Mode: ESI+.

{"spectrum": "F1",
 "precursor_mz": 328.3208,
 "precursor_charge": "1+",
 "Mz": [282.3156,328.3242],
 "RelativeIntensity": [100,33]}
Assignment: Composition C20H42NO2+; not identified further. Likely class: Carboxylic acids and derivatives. Estimated probability 1.00. tR 48.9 min.
Peak formulas, by exact mass: 282.3156: C19H40N+ (CH2O2 lost); 328.3242: C20H42NO2+ (precursor)
Candidates for C20H41NO2 [M+H]+, with the chance of each: 2-aminoicosanoic acid, CCCCCCCCCCCCCCCCCCC(N)C(=O)O 0.08; 2-(decylamino)decanoic acid, CCCCCCCCCCNC(CCCCCCCC)C(=O)O 0.06; not listed 0.86

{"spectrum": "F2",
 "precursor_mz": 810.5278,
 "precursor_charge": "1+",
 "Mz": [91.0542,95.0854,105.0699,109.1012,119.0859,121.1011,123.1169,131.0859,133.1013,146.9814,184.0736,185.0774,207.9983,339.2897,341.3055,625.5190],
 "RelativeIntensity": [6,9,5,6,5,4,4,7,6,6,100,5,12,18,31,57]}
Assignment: Ion C44H77NO10P+, likely [M+H]+ of C44H76NO10P; structure open. Likely class: Glycerophospholipids. Estimated probability 0.97. tR 48.8 min.
Peak formulas, by exact mass: 91.0542: C7H7+; 95.0854: C7H11+; 105.0699: C8H9+; 109.1012: C8H13+; 119.0859: C9H11+; 121.1011: C9H13+; 123.1169: C9H15+; 131.0859: C10H11+; 133.1013: C10H13+; 184.0736: C5H15NO4P+; 339.2897: C21H39O3+; 341.3055: C21H41O3+

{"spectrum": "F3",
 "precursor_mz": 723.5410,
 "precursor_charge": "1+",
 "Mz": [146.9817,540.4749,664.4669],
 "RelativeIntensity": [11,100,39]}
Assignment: Lipid SM 34:2;O2 (C39H77N2O6P, [M+Na]+); chains and positions are not fixed. Estimated probability 0.98. tR 49.1 min.
Peak formulas, by exact mass: 146.9817: C2H5NaO4P+; 664.4669: C36H68NNaO6P+ (C3H9N lost)

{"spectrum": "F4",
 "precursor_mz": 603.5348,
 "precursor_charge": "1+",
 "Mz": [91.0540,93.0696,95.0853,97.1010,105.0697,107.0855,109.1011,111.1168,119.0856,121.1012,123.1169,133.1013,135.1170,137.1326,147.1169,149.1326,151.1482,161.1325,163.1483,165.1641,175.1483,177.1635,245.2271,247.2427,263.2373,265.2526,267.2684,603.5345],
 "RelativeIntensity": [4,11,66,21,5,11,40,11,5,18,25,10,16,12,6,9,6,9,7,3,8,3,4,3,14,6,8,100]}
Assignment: Ion C39H71O4+, likely [M+H-H2O]+ of C39H72O5; structure open. Likely class: Glycerolipids. Estimated probability 0.92. tR 50.3 min.
Peak formulas, by exact mass: 91.0540: C7H7+; 93.0696: C7H9+; 95.0853: C7H11+; 97.1010: C7H13+; 105.0697: C8H9+; 107.0855: C8H11+; 109.1011: C8H13+; 111.1168: C8H15+; 119.0856: C9H11+; 121.1012: C9H13+; 123.1169: C9H15+; 133.1013: C10H13+; 135.1170: C10H15+; 137.1326: C10H17+; 147.1169: C11H15+; 149.1326: C11H17+; 151.1482: C11H19+; 161.1325: C12H17+; 163.1483: C12H19+; 165.1641: C12H21+; 175.1483: C13H19+; 177.1635: C13H21+; 245.2271: C18H29+; 247.2427: C18H31+; 263.2373: C18H31O+; 265.2526: C18H33O+; 267.2684: C18H35O+; 603.5345: C39H71O4+ (precursor)

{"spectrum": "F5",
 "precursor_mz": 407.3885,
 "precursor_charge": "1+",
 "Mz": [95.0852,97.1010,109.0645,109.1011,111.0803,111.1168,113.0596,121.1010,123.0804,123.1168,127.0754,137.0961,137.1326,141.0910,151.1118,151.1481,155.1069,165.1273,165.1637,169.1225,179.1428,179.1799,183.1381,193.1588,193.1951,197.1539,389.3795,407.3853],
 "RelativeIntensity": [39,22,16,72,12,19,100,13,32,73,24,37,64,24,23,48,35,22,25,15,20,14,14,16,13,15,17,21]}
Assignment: Composition C27H51O2+; not identified further. Estimated probability 0.94. tR 47.7 min.
Peak formulas, by exact mass: 95.0852: C7H11+; 97.1010: C7H13+; 109.0645: C7H9O+; 109.1011: C8H13+; 111.0803: C7H11O+; 111.1168: C8H15+; 113.0596: C6H9O2+; 121.1010: C9H13+; 123.0804: C8H11O+; 123.1168: C9H15+; 127.0754: C7H11O2+; 137.0961: C9H13O+; 137.1326: C10H17+; 141.0910: C8H13O2+; 151.1118: C10H15O+; 151.1481: C11H19+; 155.1069: C9H15O2+; 165.1273: C11H17O+; 165.1637: C12H21+; 169.1225: C10H17O2+; 179.1428: C12H19O+; 179.1799: C13H23+; 183.1381: C11H19O2+; 193.1588: C13H21O+; 193.1951: C14H25+; 197.1539: C12H21O2+; 389.3795: C27H49O+ (H2O lost); 407.3853: C27H51O2+ (precursor)

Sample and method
Organism or sample type: Homo sapiens
Mass spectrometer: LTQ Orbitrap Velos
This injection: time: 24 h; material: primary lung fibroblasts; treatment: mock infection (no virus); method: lipidomics LC-MS/MS, positive mode, HSS T3, LTQ Orbitrap Velos
Title: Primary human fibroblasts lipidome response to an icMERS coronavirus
